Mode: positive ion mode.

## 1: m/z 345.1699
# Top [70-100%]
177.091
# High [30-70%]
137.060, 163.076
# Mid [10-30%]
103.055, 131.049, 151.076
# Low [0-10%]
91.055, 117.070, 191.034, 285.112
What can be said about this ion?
The ion is C20H25O5+. Estimated probability 1.00. Energy setting: 27.5.
Fragment ions: 285.112 C17H17O4+ | 191.034 C10H7O4+ | 177.091 C11H13O2+ | 163.076 C10H11O2+ | 151.076 C9H11O2+ | 137.060 C8H9O2+ | 131.049 C9H7O+ | 117.070 C9H9+ | 103.055 C8H7+ | 91.055 C7H7+

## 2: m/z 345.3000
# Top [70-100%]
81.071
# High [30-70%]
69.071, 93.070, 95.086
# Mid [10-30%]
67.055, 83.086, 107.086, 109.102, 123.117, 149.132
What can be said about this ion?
The ion is C20H41O4+. Estimated probability 0.92. Energy setting: 27.5.
Fragment ions: 149.132 C11H17+ | 123.117 C9H15+ | 109.102 C8H13+ | 107.086 C8H11+ | 95.086 C7H11+ | 93.070 C7H9+ | 83.086 C6H11+ | 81.071 C6H9+ | 69.071 C5H9+ | 67.055 C5H7+

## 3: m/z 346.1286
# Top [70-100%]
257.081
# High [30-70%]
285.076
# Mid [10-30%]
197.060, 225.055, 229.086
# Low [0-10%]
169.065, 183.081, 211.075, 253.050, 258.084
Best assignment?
The ion is C18H20NO6+. Class: Stilbenes. Estimated probability 0.99. Energy setting: 27.5.
Fragment ions: 285.076 C16H13O5+ | 257.081 C15H13O4+ | 253.050 C15H9O4+ | 229.086 C14H13O3+ | 225.055 C14H9O3+ | 211.075 C14H11O2+ | 197.060 C13H9O2+ | 183.081 C13H11O+ | 169.065 C12H9O+

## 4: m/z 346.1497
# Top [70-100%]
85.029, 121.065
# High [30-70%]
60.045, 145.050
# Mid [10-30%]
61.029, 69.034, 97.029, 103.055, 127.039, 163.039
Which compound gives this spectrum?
The ion is C15H24NO8+. Estimated probability 1.00. Energy setting: 27.5.
Fragment ions: 163.039 C9H7O3+ | 145.050 C6H9O4+ | 127.039 C6H7O3+ | 121.065 C8H9O+ | 103.055 C8H7+ | 97.029 C5H5O2+ | 85.029 C4H5O2+ | 69.034 C4H5O+ | 61.029 C2H5O2+

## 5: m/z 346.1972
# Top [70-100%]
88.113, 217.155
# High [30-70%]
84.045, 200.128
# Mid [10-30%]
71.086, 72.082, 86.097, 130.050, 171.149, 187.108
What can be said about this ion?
C15H28N3O6+; most likely C15H27N3O6 as [M+H]+. No structure assigned. Class: Carboxylic acids and derivatives. Estimated probability 0.96. Energy setting: 27.5.
Fragment ions: 217.155 C10H21N2O3+ | 200.128 C10H18NO3+ | 187.108 C8H15N2O3+ | 171.149 C9H19N2O+ | 130.050 C5H8NO3+ | 88.113 C5H14N+ | 86.097 C5H12N+ | 84.045 C4H6NO+ | 72.082 C4H10N+ | 71.086 C5H11+

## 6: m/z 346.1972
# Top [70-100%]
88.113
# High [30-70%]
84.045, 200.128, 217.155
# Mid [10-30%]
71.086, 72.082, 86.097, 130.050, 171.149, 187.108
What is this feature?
C15H28N3O6+; most likely C15H27N3O6 as [M+H]+. No structure assigned. Class: Carboxylic acids and derivatives. Estimated probability 0.96. Energy setting: 27.5.
Fragment ions: 217.155 C10H21N2O3+ | 200.128 C10H18NO3+ | 187.108 C8H15N2O3+ | 171.149 C9H19N2O+ | 130.050 C5H8NO3+ | 88.113 C5H14N+ | 86.097 C5H12N+ | 84.045 C4H6NO+ | 72.082 C4H10N+ | 71.086 C5H11+

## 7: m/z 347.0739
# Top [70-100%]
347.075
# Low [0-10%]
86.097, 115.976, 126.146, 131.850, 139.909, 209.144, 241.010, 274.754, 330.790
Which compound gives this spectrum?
No confident match or formula. Energy setting: 27.5.

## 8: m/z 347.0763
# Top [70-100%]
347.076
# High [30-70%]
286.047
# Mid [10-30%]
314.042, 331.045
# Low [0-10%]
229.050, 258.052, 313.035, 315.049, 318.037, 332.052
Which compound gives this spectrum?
C17H15O8+; most likely C17H14O8 as [M+H]+. No structure assigned. Estimated probability 0.99. Energy setting: 27.5.
Fragment ions: 347.076 C17H15O8+ precursor | 331.045 C16H11O8+ | 318.037 C15H10O8+• | 314.042 C16H10O7+• | 313.035 C16H9O7+ | 286.047 C15H10O6+• | 258.052 C14H10O5+• | 229.050 C13H9O4+

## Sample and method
Study organism: Persicaria chinensis
Mass spectrometer: Q Exactive
Data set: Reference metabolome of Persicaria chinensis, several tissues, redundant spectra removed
